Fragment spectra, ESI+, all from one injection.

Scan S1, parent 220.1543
(71.086, 107) [C5H11+]
(93.070, 34)
(99.044, 52) [C5H7O2+]
(99.080, 566) [C6H11O+]
(107.085, 89) [C8H11+]
(111.044, 30)
(115.039, 39)
(125.096, 62) [C8H13O+ (loss of C2H9NO3)]
(135.081, 75) [C9H11O+ (loss of CH11NO3)]
(143.081, 52)
(143.107, 246) [C8H15O2+ (loss of C2H7NO2)]
(150.091, 50) [C9H12NO+ (loss of CH10O3)]
(153.091, 159) [C9H13O2+ (loss of CH9NO2)]
(157.102, 43)
(158.105, 319)
(160.076, 37)
(171.101, 48) [C9H15O3+ (loss of CH7NO)]
(174.100, 33)
(176.115, 245)
(184.084, 42)
(185.117, 1000) [C10H17O3+ (loss of H2O + NH3)]
(202.094, 330)
(202.123, 46)
(203.127, 141) [C10H19O4+ (loss of NH3)]
(205.159, 112)
Interpretation: Ion C10H22NO4+, likely [M+NH4]+ of C10H18O4; structure open. tR 908 s.

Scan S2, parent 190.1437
(93.070, 32)
(95.086, 172) [C7H11+ (loss of C2H9NO3)]
(109.101, 76) [C8H13+ (loss of CH7NO3)]
(119.086, 74) [C9H11+ (loss of H9NO3)]
(121.065, 149)
(137.096, 144) [C9H13O+ (loss of 2 H2O + NH3)]
(147.068, 40)
(155.107, 1000) [C9H15O2+ (loss of H2O + NH3)]
(159.102, 38)
(162.091, 235)
(173.117, 32)
Interpretation: Ion C9H20NO3+, likely [M+NH4]+ of C9H16O3; structure open. tR 909 s.

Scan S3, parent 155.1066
(55.055, 115) [C4H7+]
(57.034, 47) [C3H5O+ (loss of C6H10O)]
(57.070, 31)
(67.054, 300) [C5H7+ (loss of C4H8O2)]
(69.034, 59) [C4H5O+ (loss of C5H10O)]
(69.070, 80) [C5H9+ (loss of C4H6O2)]
(71.049, 146) [C4H7O+ (loss of C5H8O)]
(71.086, 257) [C5H11+ (loss of C4H4O2)]
(81.033, 44) [C5H5O+ (loss of C4H10O)]
(81.070, 143) [C6H9+ (loss of C3H6O2)]
(85.028, 233) [C4H5O2+ (loss of C5H10)]
(91.054, 73) [C7H7+ (loss of C2H8O2)]
(93.070, 183) [C7H9+ (loss of C2H6O2)]
(95.049, 83) [C6H7O+ (loss of C3H8O)]
(95.086, 1000) [C7H11+ (loss of C2H4O2)]
(99.044, 76) [C5H7O2+ (loss of C4H8)]
(99.080, 208) [C6H11O+ (loss of C3H4O)]
(101.060, 37)
(109.065, 50) [C7H9O+ (loss of C2H6O)]
(109.101, 735) [C8H13+ (loss of CH2O2)]
(113.060, 80) [C6H9O2+ (loss of C3H6)]
(119.086, 169) [C9H11+ (loss of 2 H2O)]
(127.112, 138) [C8H15O+ (loss of CO)]
(137.096, 280) [C9H13O+ (loss of H2O)]
(137.133, 43)
(155.107, 265) [precursor]
Interpretation: Ion formula C9H15O2+; adduct and structure open. Possibly an in-source product of S2. tR 910 s.

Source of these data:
Source given for the study: environmental samples
Sample metadata: material: algae extract; extract: PPL solid-phase extraction; method: laboratory 24
Study: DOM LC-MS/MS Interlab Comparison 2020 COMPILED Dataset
